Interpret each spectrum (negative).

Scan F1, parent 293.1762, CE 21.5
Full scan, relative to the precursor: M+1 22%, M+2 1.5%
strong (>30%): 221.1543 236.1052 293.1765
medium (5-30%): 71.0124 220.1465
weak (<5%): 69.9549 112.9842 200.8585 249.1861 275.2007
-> Composition C17H25O4-; not identified further. Confidence 1.00. Retention time: 88 s.

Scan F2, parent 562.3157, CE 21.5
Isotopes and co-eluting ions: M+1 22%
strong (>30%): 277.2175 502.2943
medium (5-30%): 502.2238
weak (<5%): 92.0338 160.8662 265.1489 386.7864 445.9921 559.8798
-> Level 3: LPC 18:3 | C26H48NO7P | [M+HCOO]-. Double-bond position and branching are not determined. Retention time: 89 s.

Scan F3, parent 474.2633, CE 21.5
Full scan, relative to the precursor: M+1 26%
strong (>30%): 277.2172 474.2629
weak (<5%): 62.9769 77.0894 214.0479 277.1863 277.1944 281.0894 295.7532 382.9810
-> [M-H]- of LPE 18:3, C23H42NO7P (rule-based lipid annotation). Retention time: 94 s.

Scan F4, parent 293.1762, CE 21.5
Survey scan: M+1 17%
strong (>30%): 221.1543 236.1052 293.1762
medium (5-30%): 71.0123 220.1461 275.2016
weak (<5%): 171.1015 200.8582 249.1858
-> Ion C17H25O4-, likely [M-H]- of C17H26O4; structure open. Confidence 0.98. Retention time: 99 s.
Structure candidates for C17H26O4 [M-H]-, most likely first: CC(C)(C)C1=CC(O)(CCC(=O)O)C=C(C(C)(C)C)C1=O (37%); CCOC(=O)C1=CC(O)(C(C)(C)C)C(=O)C(C(C)(C)C)=C1 (4%); (3,5-ditert-butyl-4-hydroxyphenyl) 3-hydroxypropanoate, CC(C)(C)c1cc(OC(=O)CCO)cc(C(C)(C)C)c1O (4%); not listed (55%)

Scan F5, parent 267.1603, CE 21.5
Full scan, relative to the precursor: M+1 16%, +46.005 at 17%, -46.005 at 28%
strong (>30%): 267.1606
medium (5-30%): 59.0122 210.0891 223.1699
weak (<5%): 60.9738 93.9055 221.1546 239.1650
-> Composition C15H23O4-; not identified further. Confidence 1.00. Retention time: 106 s.

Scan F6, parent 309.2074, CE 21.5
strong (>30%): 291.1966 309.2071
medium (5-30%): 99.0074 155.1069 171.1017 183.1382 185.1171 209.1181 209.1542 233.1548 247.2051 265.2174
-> Ion C18H29O4-, likely [M-H]- of C18H30O4; structure open. Confidence 0.91. Retention time: 106 s.

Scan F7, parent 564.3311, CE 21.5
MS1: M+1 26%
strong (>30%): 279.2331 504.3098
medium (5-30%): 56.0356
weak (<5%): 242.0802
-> Level 3: LPC 18:2 | C26H50NO7P | [M+HCOO]-. Double-bond position and branching are not determined. Retention time: 115 s.

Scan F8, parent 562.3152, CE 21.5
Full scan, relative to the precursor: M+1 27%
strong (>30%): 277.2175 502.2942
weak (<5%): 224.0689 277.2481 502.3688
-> [M+HCOO]- of LPC 18:3, C26H48NO7P (rule-based lipid annotation). Retention time: 116 s.

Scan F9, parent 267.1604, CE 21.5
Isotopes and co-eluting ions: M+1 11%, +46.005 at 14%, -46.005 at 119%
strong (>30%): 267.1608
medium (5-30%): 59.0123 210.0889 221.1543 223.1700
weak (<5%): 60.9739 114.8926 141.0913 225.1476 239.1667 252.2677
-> Composition C15H23O4-; not identified further. Confidence 1.00. Retention time: 117 s.

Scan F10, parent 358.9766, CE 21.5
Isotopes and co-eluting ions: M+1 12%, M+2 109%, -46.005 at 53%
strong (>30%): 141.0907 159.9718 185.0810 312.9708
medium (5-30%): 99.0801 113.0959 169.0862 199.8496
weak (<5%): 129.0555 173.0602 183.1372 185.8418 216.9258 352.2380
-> Composition C14H10Cl3N2O3-; not identified further. Likely class: Benzene and substituted derivatives. Confidence 0.98. Retention time: 117 s.

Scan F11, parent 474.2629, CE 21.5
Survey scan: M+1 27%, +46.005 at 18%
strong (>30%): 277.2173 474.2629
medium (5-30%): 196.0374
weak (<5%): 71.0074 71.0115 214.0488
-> Fragments are those of a lysophosphatidylethanolamine. Mass fits LPE 18:3, C23H42NO7P, as [M-H]-. Retention time: 118 s.

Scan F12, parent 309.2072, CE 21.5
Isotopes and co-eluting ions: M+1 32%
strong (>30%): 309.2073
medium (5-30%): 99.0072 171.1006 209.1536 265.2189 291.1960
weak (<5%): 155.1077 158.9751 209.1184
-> Ion C18H29O4-, likely [M-H]- of C18H30O4; structure open. Confidence 0.96. Retention time: 119 s.

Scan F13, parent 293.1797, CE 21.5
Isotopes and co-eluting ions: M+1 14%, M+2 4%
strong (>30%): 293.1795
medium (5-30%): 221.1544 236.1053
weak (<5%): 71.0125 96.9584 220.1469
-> Neutral formula C14H30O4S ([M-H]-); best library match Myristyl sulfate, SMILES CCCCCCCCCCCCCCOS(=O)(=O)O. Chain isomers are possible. Compound class: Organic acids and derivatives / Organic sulfuric acids and derivatives. Retention time: 122 s.

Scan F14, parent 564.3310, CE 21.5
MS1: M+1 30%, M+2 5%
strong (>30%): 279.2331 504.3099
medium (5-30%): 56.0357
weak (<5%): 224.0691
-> Level 3: LPC 18:2 | C26H50NO7P | [M+HCOO]-. Retention time: 126 s.

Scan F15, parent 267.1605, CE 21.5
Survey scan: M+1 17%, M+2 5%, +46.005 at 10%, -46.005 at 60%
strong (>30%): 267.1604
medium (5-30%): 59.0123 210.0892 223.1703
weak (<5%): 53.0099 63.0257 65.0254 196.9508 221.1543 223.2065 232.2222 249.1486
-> Composition C15H23O4-; not identified further. Confidence 1.00. Retention time: 128 s.

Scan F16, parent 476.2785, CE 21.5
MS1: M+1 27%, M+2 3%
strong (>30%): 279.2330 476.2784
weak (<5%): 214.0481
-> Ion C23H43NO7P-, likely [M-H]- of C23H44NO7P; structure open. Likely class: Glycerophospholipids. Confidence 1.00. Retention time: 130 s.

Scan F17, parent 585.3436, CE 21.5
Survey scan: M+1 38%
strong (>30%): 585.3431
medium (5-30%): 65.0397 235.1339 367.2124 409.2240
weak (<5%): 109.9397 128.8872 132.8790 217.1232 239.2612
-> Composition C34H49O8-; not identified further. Confidence 1.00. Retention time: 133 s.

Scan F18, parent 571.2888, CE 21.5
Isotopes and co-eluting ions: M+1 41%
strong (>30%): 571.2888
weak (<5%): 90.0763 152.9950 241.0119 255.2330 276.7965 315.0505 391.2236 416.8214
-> Fragments are those of a lysophosphatidylinositol. Mass fits LPI 16:0, C25H49O12P, as [M-H]-. Retention time: 134 s.

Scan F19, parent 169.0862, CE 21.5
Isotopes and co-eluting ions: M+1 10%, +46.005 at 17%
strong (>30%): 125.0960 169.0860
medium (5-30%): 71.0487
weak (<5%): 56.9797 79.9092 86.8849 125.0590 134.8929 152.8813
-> Not annotated. Retention time: 140 s.

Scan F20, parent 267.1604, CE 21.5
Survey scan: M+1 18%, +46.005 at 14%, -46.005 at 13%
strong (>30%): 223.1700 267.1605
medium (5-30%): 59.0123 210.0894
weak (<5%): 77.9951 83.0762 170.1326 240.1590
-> Composition C15H23O4-; not identified further. Confidence 0.99. Retention time: 140 s.

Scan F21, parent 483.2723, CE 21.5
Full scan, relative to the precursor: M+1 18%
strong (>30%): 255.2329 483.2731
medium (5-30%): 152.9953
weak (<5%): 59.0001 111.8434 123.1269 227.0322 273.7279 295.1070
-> LPG 16:0, C22H45O9P, [M-H]-; lysophosphatidylglycerol by its class-specific fragments. Branching and the place of the chain on the backbone are not determined. Retention time: 145 s.

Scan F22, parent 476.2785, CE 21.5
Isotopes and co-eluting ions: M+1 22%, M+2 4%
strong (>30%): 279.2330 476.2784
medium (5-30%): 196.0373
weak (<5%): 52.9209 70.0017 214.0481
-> Level 3: LPE 18:2 | C23H44NO7P | [M-H]-. Retention time: 152 s.

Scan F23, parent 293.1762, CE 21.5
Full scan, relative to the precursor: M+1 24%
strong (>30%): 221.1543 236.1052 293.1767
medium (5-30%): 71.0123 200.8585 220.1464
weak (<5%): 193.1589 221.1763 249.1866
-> Composition C17H25O4-; not identified further. Confidence 1.00. Retention time: 155 s.

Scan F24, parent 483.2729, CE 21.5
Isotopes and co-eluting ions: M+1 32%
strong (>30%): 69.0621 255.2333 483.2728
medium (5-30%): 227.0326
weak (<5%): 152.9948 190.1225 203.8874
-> [M-H]- of LPG 16:0, C22H45O9P (rule-based lipid annotation). Retention time: 158 s.

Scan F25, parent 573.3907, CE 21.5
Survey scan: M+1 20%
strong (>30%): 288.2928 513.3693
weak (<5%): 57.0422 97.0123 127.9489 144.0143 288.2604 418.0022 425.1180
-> Unassigned. Retention time: 161 s.

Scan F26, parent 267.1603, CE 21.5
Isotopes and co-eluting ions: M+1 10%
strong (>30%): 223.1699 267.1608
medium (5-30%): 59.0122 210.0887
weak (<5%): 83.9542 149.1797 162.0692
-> Composition C15H23O4-; not identified further. Confidence 0.99. Retention time: 164 s.

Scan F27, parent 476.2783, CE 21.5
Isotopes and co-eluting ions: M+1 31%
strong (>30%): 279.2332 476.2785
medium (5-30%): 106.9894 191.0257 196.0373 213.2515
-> Lipid: LPE 18:2 (C23H44NO7P, [M-H]-). Retention time: 164 s.

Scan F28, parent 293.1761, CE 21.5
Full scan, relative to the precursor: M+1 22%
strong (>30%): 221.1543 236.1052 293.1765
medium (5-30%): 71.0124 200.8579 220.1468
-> Ion C17H25O4-, likely [M-H]- of C17H26O4; structure open. Confidence 0.99. Retention time: 167 s.
Structure candidates for C17H26O4 [M-H]-, most likely first: CC(C)(C)C1=CC(O)(CCC(=O)O)C=C(C(C)(C)C)C1=O (37%); CCOC(=O)C1=CC(O)(C(C)(C)C)C(=O)C(C(C)(C)C)=C1 (4%); (3,5-ditert-butyl-4-hydroxyphenyl) 3-hydroxypropanoate, CC(C)(C)c1cc(OC(=O)CCO)cc(C(C)(C)C)c1O (4%); not listed (55%)

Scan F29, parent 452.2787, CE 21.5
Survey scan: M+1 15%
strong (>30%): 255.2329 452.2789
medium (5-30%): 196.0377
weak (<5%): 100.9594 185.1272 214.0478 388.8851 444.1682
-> Fragments are those of a lysophosphatidylethanolamine. Mass fits LPE 16:0, C21H44NO7P, as [M-H]-. Retention time: 167 s.

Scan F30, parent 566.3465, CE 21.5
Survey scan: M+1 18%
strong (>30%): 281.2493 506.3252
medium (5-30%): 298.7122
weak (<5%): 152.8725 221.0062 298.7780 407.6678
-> LPC 18:1, C26H52NO7P, [M+HCOO]-; lysophosphatidylcholine by its class-specific fragments. Retention time: 177 s.

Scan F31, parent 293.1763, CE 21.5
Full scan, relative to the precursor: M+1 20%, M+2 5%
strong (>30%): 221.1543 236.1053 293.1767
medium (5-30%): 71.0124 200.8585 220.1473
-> Ion C17H25O4-, likely [M-H]- of C17H26O4; structure open. Confidence 0.99. Retention time: 178 s.
Structure candidates for C17H26O4 [M-H]-, most likely first: CC(C)(C)C1=CC(O)(CCC(=O)O)C=C(C(C)(C)C)C1=O (37%); CCOC(=O)C1=CC(O)(C(C)(C)C)C(=O)C(C(C)(C)C)=C1 (4%); (3,5-ditert-butyl-4-hydroxyphenyl) 3-hydroxypropanoate, CC(C)(C)c1cc(OC(=O)CCO)cc(C(C)(C)C)c1O (4%); not listed (55%)

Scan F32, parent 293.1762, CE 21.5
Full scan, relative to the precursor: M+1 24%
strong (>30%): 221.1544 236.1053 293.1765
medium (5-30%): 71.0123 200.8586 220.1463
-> Ion C17H25O4-, likely [M-H]- of C17H26O4; structure open. Confidence 0.99. Retention time: 200 s.
Structure candidates for C17H26O4 [M-H]-, most likely first: CC(C)(C)C1=CC(O)(CCC(=O)O)C=C(C(C)(C)C)C1=O (37%); CCOC(=O)C1=CC(O)(C(C)(C)C)C(=O)C(C(C)(C)C)=C1 (4%); (3,5-ditert-butyl-4-hydroxyphenyl) 3-hydroxypropanoate, CC(C)(C)c1cc(OC(=O)CCO)cc(C(C)(C)C)c1O (4%); not listed (55%)

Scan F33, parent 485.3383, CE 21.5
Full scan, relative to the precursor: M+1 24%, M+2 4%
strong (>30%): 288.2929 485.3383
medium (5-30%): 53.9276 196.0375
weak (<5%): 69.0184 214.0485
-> No confident match or formula. Retention time: 204 s.

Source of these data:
Species: Solanum lycopersicum
Mass spectrometer: Thermo Q Exactive Plus Orbitrap
Strain: Moneymaker
Treatment: hypoxia (48 h waterlogging)
Extract: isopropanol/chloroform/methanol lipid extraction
Method: C30 reversed phase, negative mode
Material: roots
Run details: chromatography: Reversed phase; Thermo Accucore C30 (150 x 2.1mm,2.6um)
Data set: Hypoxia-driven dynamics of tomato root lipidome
